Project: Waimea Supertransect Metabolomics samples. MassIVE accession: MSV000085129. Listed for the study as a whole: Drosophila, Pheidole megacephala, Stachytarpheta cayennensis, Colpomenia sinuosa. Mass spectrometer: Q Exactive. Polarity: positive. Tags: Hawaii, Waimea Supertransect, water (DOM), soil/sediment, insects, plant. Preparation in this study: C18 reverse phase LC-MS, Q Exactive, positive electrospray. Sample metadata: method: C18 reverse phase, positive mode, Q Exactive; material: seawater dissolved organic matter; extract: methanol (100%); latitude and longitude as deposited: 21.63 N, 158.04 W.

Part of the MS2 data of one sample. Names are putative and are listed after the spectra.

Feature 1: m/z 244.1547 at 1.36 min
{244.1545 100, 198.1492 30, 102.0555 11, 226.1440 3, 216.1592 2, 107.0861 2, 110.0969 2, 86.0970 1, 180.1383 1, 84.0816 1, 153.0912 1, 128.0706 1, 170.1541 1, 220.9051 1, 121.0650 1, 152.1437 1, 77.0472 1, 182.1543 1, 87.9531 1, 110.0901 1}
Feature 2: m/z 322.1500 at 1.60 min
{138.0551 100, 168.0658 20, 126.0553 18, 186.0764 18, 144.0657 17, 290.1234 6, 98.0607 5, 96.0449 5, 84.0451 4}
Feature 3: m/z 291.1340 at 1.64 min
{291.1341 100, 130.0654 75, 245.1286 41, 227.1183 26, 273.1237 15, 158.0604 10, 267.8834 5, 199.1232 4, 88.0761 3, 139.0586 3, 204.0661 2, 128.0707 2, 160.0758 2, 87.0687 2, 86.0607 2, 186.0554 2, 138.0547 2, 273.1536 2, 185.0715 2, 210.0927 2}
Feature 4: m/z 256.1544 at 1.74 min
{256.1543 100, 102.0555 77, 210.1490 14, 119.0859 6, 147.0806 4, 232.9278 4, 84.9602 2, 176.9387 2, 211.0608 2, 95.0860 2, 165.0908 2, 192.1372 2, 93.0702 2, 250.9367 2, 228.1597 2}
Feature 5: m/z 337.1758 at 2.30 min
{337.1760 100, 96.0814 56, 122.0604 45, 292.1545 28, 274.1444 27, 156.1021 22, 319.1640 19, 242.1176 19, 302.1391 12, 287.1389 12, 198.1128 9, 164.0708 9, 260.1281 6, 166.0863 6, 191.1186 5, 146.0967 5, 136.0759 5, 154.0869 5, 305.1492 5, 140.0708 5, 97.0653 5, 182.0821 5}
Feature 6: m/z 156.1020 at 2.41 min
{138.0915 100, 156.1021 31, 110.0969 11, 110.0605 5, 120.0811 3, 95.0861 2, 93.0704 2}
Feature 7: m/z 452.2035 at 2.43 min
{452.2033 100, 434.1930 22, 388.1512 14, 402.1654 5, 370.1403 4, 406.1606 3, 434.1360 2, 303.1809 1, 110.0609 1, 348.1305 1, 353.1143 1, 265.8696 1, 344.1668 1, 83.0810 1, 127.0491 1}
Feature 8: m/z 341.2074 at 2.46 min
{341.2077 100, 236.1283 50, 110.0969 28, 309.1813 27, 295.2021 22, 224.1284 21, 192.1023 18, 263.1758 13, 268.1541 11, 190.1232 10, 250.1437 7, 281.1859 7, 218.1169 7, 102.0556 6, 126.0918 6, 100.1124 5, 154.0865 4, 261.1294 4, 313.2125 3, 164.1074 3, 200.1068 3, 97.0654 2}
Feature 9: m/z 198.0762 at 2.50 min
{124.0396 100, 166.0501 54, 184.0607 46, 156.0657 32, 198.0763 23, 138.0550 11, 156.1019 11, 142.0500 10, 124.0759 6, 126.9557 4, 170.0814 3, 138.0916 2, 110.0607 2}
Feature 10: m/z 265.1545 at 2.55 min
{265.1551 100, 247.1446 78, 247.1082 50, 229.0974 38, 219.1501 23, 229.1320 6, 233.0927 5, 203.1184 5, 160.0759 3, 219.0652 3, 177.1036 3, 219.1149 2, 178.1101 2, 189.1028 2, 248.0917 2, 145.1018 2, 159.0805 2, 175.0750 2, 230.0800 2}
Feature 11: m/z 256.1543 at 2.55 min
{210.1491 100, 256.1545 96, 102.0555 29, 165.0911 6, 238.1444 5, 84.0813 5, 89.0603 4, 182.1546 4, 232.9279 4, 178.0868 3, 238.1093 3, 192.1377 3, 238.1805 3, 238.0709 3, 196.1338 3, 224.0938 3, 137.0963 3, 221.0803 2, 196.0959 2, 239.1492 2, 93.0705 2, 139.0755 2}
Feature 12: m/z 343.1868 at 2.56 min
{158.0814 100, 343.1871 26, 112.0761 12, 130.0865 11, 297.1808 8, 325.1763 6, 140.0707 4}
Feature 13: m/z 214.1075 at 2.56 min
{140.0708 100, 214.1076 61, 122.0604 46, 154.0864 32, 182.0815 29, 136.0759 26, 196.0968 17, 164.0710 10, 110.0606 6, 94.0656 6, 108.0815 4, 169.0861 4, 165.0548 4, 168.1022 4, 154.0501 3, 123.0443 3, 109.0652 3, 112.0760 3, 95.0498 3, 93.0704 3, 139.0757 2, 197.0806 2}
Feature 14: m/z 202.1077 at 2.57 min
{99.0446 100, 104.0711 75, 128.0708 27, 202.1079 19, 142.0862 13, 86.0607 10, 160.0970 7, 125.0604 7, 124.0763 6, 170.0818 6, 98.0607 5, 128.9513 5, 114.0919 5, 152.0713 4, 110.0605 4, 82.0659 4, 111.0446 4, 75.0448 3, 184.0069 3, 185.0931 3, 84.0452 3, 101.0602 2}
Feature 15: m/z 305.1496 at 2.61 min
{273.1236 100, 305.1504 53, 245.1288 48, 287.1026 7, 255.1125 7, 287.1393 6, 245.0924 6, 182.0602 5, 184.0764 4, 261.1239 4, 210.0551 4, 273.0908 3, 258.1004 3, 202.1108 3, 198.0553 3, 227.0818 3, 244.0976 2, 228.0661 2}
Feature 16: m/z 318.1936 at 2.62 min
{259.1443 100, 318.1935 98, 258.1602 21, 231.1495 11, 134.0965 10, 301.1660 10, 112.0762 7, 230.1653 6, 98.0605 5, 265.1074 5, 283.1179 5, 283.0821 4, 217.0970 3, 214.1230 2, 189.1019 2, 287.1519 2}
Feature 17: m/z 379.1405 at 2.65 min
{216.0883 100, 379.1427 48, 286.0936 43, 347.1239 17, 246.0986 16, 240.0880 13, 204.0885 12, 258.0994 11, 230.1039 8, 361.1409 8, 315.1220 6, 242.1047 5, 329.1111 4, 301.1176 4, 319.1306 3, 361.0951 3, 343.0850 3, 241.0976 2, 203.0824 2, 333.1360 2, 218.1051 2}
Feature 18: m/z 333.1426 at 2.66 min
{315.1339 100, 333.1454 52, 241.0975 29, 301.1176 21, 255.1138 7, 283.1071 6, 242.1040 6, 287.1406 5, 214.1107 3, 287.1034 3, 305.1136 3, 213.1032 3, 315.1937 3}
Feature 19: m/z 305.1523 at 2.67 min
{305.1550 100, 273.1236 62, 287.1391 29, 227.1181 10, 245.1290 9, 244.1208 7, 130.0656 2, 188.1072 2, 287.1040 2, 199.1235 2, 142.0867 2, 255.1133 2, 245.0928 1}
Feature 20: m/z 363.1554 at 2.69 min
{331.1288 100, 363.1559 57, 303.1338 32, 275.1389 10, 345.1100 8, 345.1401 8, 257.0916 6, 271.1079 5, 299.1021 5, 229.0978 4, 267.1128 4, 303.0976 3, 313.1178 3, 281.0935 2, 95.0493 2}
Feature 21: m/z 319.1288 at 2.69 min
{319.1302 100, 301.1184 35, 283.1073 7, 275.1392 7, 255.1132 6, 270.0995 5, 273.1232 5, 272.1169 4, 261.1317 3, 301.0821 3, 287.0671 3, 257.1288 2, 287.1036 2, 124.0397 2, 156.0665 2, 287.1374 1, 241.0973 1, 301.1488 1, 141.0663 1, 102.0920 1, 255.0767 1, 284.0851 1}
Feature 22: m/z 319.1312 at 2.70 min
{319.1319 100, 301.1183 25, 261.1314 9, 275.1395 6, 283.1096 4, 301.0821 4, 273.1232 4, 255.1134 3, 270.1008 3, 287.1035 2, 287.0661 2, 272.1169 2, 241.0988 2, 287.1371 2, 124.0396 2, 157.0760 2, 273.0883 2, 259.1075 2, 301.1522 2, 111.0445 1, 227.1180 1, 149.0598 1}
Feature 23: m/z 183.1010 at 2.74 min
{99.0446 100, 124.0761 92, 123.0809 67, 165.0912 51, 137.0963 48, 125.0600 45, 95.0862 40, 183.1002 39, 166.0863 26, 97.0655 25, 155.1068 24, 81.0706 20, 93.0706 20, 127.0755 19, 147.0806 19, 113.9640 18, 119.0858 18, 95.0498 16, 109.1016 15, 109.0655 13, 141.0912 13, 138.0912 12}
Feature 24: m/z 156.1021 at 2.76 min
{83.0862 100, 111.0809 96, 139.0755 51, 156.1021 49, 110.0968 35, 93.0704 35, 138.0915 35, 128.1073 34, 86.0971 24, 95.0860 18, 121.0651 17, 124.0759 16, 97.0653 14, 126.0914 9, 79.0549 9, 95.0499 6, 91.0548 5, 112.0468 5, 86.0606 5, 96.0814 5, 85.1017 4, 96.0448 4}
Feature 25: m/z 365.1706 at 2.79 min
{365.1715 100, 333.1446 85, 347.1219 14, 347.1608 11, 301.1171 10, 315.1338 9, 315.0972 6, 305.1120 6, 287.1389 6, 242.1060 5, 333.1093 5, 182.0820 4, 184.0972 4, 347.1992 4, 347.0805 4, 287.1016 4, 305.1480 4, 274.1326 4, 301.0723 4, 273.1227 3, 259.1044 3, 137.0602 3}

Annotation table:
1 (244.1547): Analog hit: a known compound | CC(O)CNC1(C(=O)O)CCCC1 | [M+H]+ | delta +56.0262 | +C3H4O. Ion C12H22NO4+, neutral C12H21NO4. The scaffold is a hypothesis.
Peak formulas, by exact mass: 84.0816 C5H10N+ loss of C7H12O4; 102.0555 C4H8NO2+ loss of C8H14O2; 128.0706 C6H10NO2+ loss of C6H12O2; 153.0912 C9H13O2+ loss of C3H9NO2; 180.1383 C11H18NO+ loss of CH2O2 + H2O; 198.1492 C11H20NO2+ loss of CH2O2; 226.1440 C12H20NO3+ loss of H2O; 244.1545 C12H22NO4+ (precursor)
2 (322.1500): Likely formula C13H23NO8 ([M+H]+, ion C13H24NO8+). Likely class: Organooxygen compounds.
Ranked candidates for C13H23NO8 [M+H]+: COC(=O)C(C)OC1C(O)C(CO)OC(OC)C1NC(C)=O (0.30); CC(=O)NC1C(OCCCCC(=O)O)OC(CO)C(O)C1O (0.03); something else (0.67)
Peak formulas, by exact mass: 84.0451 C4H6NO+; 96.0449 C5H6NO+; 98.0607 C5H8NO+; 126.0553 C6H8NO2+ loss of C7H16O6; 138.0551 C7H8NO2+ loss of C6H16O6; 144.0657 C6H10NO3+ loss of C7H14O5; 168.0658 C8H10NO3+ loss of C5H14O5; 186.0764 C8H12NO4+ loss of C5H12O4; 290.1234 C12H20NO7+ loss of CH4O
3 (291.1340): Likely formula C15H18N2O4 ([M+H]+, ion C15H19N2O4+). Likely class: Carboxylic acids and derivatives.
Peak formulas, by exact mass: 130.0654 C9H8N+ loss of C6H11NO4; 158.0604 C10H8NO+ loss of C5H11NO3; 199.1232 C13H15N2+ loss of C2H4O4; 227.1183 C14H15N2O+ loss of CH2O2 + H2O; 245.1286 C14H17N2O2+ loss of CH2O2; 273.1237 C15H17N2O3+ loss of H2O; 291.1341 C15H19N2O4+ (precursor)
4 (256.1544): The ion is C13H22NO4+.
Peak formulas, by exact mass: 102.0555 C4H8NO2+ loss of C9H14O2; 119.0859 C9H11+ loss of C4H11NO4; 147.0806 C10H11O+ loss of C3H11NO3; 210.1490 C12H20NO2+ loss of CH2O2; 256.1543 C13H22NO4+ (precursor)
5 (337.1758): Ion formula probably C17H25N2O5+.
Peak formulas, by exact mass: 96.0814 C6H10N+; 97.0653 C6H9O+; 122.0604 C7H8NO+; 136.0759 C8H10NO+; 140.0708 C7H10NO2+ loss of C10H15NO3; 146.0967 C10H12N+ loss of C7H13NO5; 154.0869 C8H12NO2+ loss of C9H13NO3; 156.1021 C8H14NO2+ loss of C9H11NO3; 164.0708 C9H10NO2+ loss of C8H15NO3; 166.0863 C9H12NO2+ loss of C8H13NO3; 182.0821 C9H12NO3+ loss of C8H13NO2; 191.1186 C11H15N2O+ loss of C6H10O4; 198.1128 C10H16NO3+ loss of C7H9NO2; 242.1176 C15H16NO2+ loss of C2H9NO3; 260.1281 C15H18NO3+ loss of C2H7NO2; 274.1444 C16H20NO3+ loss of CH5NO2; 287.1389 C16H19N2O3+ loss of CH6O2; 292.1545 C16H22NO4+ loss of CH3NO; 302.1391 C17H20NO4+ loss of H2O + NH3; 305.1492 C16H21N2O4+ loss of CH4O; 337.1760 C17H25N2O5+ (precursor)
6 (156.1020): Likely formula C8H13NO2 ([M+H]+, ion C8H14NO2+).
Peak formulas, by exact mass: 110.0605 C6H8NO+ loss of C2H6O; 110.0969 C7H12N+ loss of CH2O2; 138.0915 C8H12NO+ loss of H2O; 156.1021 C8H14NO2+ (precursor)
7 (452.2035): Unknown.
8 (341.2074): Level 4: C17H28N2O5 | [M+H]+.
Peak formulas, by exact mass: 97.0654 C6H9O+; 100.1124 C6H14N+; 102.0556 C4H8NO2+; 110.0969 C7H12N+; 126.0918 C7H12NO+; 154.0865 C8H12NO2+ loss of C9H17NO3; 164.1074 C10H14NO+ loss of C7H15NO4; 190.1232 C12H16NO+ loss of C5H13NO4; 192.1023 C11H14NO2+ loss of C6H15NO3; 224.1284 C12H18NO3+ loss of C5H11NO2; 236.1283 C13H18NO3+ loss of C4H11NO2; 250.1437 C14H20NO3+ loss of C3H9NO2; 263.1758 C15H23N2O2+ loss of C2H6O3; 268.1541 C14H22NO4+ loss of C3H7NO; 281.1859 C15H25N2O3+ loss of C2H4O2; 295.2021 C16H27N2O3+ loss of CH2O2; 309.1813 C16H25N2O4+ loss of CH4O; 313.2125 C16H29N2O4+ loss of CO; 341.2077 C17H29N2O5+ (precursor)
9 (198.0762): The ion is C9H12NO4+.
Peak formulas, by exact mass: 124.0396 C6H6NO2+ loss of C3H6O2; 124.0759 C7H10NO+ loss of C2H2O3; 138.0550 C7H8NO2+ loss of C2H4O2; 142.0500 C6H8NO3+ loss of C3H4O; 156.0657 C7H10NO3+ loss of C2H2O; 166.0501 C8H8NO3+ loss of CH4O; 184.0607 C8H10NO4+ loss of CH2; 198.0763 C9H12NO4+ (precursor)
10 (265.1545): The ion is C14H21N2O3+.
Peak formulas, by exact mass: 203.1184 C12H15N2O+ loss of C2H6O2; 219.1501 C13H19N2O+ loss of CH2O2; 247.1446 C14H19N2O2+ loss of H2O; 265.1551 C14H21N2O3+ (precursor)
11 (256.1543): The ion is C13H22NO4+. Likely class: Carboxylic acids and derivatives.
Peak formulas, by exact mass: 84.0813 C5H10N+ loss of C8H12O4; 89.0603 C4H9O2+ loss of C9H13NO2; 102.0555 C4H8NO2+ loss of C9H14O2; 165.0911 C10H13O2+ loss of C3H9NO2; 210.1491 C12H20NO2+ loss of CH2O2; 238.1444 C13H20NO3+ loss of H2O; 256.1545 C13H22NO4+ (precursor)
12 (343.1868): Ion formula probably C16H27N2O6+. This ion alone may not settle the call.
Peak formulas, by exact mass: 112.0761 C6H10NO+; 130.0865 C6H12NO2+; 158.0814 C7H12NO3+ loss of C9H15NO3; 297.1808 C15H25N2O4+ loss of CH2O2; 325.1763 C16H25N2O5+ loss of H2O; 343.1871 C16H27N2O6+ (precursor)
13 (214.1075): Likely formula C10H15NO4 ([M+H]+, ion C10H16NO4+).
Peak formulas, by exact mass: 94.0656 C6H8N+ loss of C4H8O4; 110.0606 C6H8NO+ loss of C4H8O3; 122.0604 C7H8NO+ loss of C3H8O3; 136.0759 C8H10NO+ loss of C2H6O3; 140.0708 C7H10NO2+ loss of C3H6O2; 154.0864 C8H12NO2+ loss of C2H4O2; 164.0710 C9H10NO2+ loss of CH6O2; 182.0815 C9H12NO3+ loss of CH4O; 196.0968 C10H14NO3+ loss of H2O; 214.1076 C10H16NO4+ (precursor)
14 (202.1077): Likely formula C9H15NO4 ([M+H]+, ion C9H16NO4+).
Ranked candidates for C9H15NO4 [M+H]+: 4-(4-oxopentanoylamino)butanoic acid, CC(=O)CCC(=O)NCCCC(=O)O (0.43); something else (0.57)
Peak formulas, by exact mass: 82.0659 C5H8N+ loss of C4H8O4; 86.0607 C4H8NO+ loss of C5H8O3; 98.0607 C5H8NO+ loss of C4H8O3; 99.0446 C5H7O2+ loss of C4H9NO2; 104.0711 C4H10NO2+ loss of C5H6O2; 110.0605 C6H8NO+ loss of C3H8O3; 114.0919 C6H12NO+ loss of C3H4O3; 124.0763 C7H10NO+ loss of C2H6O3; 125.0604 C7H9O2+ loss of C2H7NO2; 128.0708 C6H10NO2+ loss of C3H6O2; 142.0862 C7H12NO2+ loss of C2H4O2; 152.0713 C8H10NO2+ loss of CH6O2; 160.0970 C7H14NO3+ loss of C2H2O; 170.0818 C8H12NO3+ loss of CH4O; 202.1079 C9H16NO4+ (precursor)
15 (305.1496): Likely formula C16H20N2O4 ([M+H]+, ion C16H21N2O4+).
Ranked candidates for C16H20N2O4 [M+H]+: Tomaymycin, CC=C1CC2C(OC)Nc3cc(O)c(OC)cc3C(=O)N2C1 (0.39); something else (0.61)
Peak formulas, by exact mass: 245.0924 C13H13N2O3+ loss of C3H8O; 245.1288 C14H17N2O2+ loss of C2H4O2; 255.1125 C15H15N2O2+ loss of CH6O2; 273.1236 C15H17N2O3+ loss of CH4O; 287.1393 C16H19N2O3+ loss of H2O; 305.1504 C16H21N2O4+ (precursor)
16 (318.1936): Likely formula C16H23N5O2 ([M+H]+, ion C16H24N5O2+). Likely class: Carboxylic acids and derivatives.
Peak formulas, by exact mass: 98.0605 C5H8NO+; 112.0762 C6H10NO+; 134.0965 C9H12N+ loss of C7H12N4O2; 230.1653 C14H20N3+ loss of C2H4N2O2; 231.1495 C14H19N2O+ loss of C2H5N3O; 258.1602 C15H20N3O+ loss of CH4N2O; 259.1443 C15H19N2O2+ loss of CH5N3; 301.1660 C16H21N4O2+ loss of NH3; 318.1935 C16H24N5O2+ (precursor)
17 (379.1405): Unassigned.
18 (333.1426): Likely formula C17H20N2O5 ([M+H]+, ion C17H21N2O5+).
Peak formulas, by exact mass: 241.0975 C14H13N2O2+ loss of C3H8O3; 242.1040 C11H16NO5+ loss of C6H5N; 255.1138 C15H15N2O2+ loss of C2H6O3; 287.1406 C16H19N2O3+ loss of CH2O2; 315.1339 C17H19N2O4+ loss of H2O; 333.1454 C17H21N2O5+ (precursor)
19 (305.1523): Unknown.
20 (363.1554): Likely formula C18H22N2O6 ([M+H]+, ion C18H23N2O6+).
Peak formulas, by exact mass: 229.0978 C13H13N2O2+ loss of C5H10O4; 257.0916 C14H13N2O3+ loss of C4H10O3; 271.1079 C15H15N2O3+ loss of C3H8O3; 275.1389 C15H19N2O3+ loss of C3H4O3; 299.1021 C16H15N2O4+ loss of C2H8O2; 303.1338 C16H19N2O4+ loss of C2H4O2; 331.1288 C17H19N2O5+ loss of CH4O; 363.1559 C18H23N2O6+ (precursor)
21 (319.1288): Level 4: C16H19N2O5+.
Peak formulas, by exact mass: 124.0397 C6H6NO2+ loss of C10H13NO3; 156.0665 C7H10NO3+ loss of C9H9NO2; 255.1132 C15H15N2O2+ loss of CH2O2 + H2O; 257.1288 C15H17N2O2+ loss of CH2O3; 270.0995 C15H14N2O3+•; 272.1169 C15H16N2O3+•; 273.1232 C15H17N2O3+ loss of CH2O2; 275.1392 C15H19N2O3+ loss of CO2; 283.1073 C16H15N2O3+ loss of 2 H2O; 287.1036 C15H15N2O4+ loss of CH4O; 301.1184 C16H17N2O4+ loss of H2O; 319.1302 C16H19N2O5+ (precursor)
22 (319.1312): Not annotated.
23 (183.1010): The ion is C10H15O3+.
Peak formulas, by exact mass: 81.0706 C6H9+ loss of C4H6O3; 93.0706 C7H9+ loss of C3H6O3; 95.0498 C6H7O+ loss of C4H8O2; 95.0862 C7H11+ loss of C3H4O3; 97.0655 C6H9O+ loss of C4H6O2; 99.0446 C5H7O2+ loss of C5H8O; 109.0655 C7H9O+ loss of C3H6O2; 109.1016 C8H13+ loss of C2H2O3; 119.0858 C9H11+ loss of CH2O2 + H2O; 123.0809 C8H11O+ loss of C2H4O2; 125.0600 C7H9O2+ loss of C3H6O; 127.0755 C7H11O2+ loss of C3H4O; 137.0963 C9H13O+ loss of CH2O2; 141.0912 C8H13O2+ loss of C2H2O; 147.0806 C10H11O+ loss of 2 H2O; 155.1068 C9H15O2+ loss of CO; 165.0912 C10H13O2+ loss of H2O
24 (156.1021): The ion is C8H14NO2+.
Peak formulas, by exact mass: 79.0549 C6H7+ loss of C2H7NO2; 83.0862 C6H11+ loss of C2H3NO2; 85.1017 C6H13+ loss of C2HNO2; 86.0606 C4H8NO+ loss of C4H6O; 86.0971 C5H12N+ loss of C3H2O2; 91.0548 C7H7+ loss of CH7NO2; 93.0704 C7H9+ loss of CH5NO2; 95.0499 C6H7O+ loss of C2H7NO; 95.0860 C7H11+ loss of CH3NO2; 96.0448 C5H6NO+ loss of C3H8O; 96.0814 C6H10N+ loss of C2H4O2; 97.0653 C6H9O+ loss of C2H5NO; 110.0968 C7H12N+ loss of CH2O2; 111.0809 C7H11O+ loss of CH3NO; 121.0651 C8H9O+ loss of H2O + NH3; 124.0759 C7H10NO+ loss of CH4O; 126.0914 C7H12NO+ loss of CH2O; 128.1073 C7H14NO+ loss of CO; 138.0915 C8H12NO+ loss of H2O; 139.0755 C8H11O2+ loss of NH3; 156.1021 C8H14NO2+ (precursor)
25 (365.1706): The ion is C18H25N2O6+.
Peak formulas, by exact mass: 182.0820 C9H12NO3+ loss of C9H13NO3; 184.0972 C9H14NO3+ loss of C9H11NO3; 287.1389 C16H19N2O3+ loss of C2H6O3; 315.1338 C17H19N2O4+ loss of CH6O2; 333.1446 C17H21N2O5+ loss of CH4O; 347.1608 C18H23N2O5+ loss of H2O; 365.1715 C18H25N2O6+ (precursor)
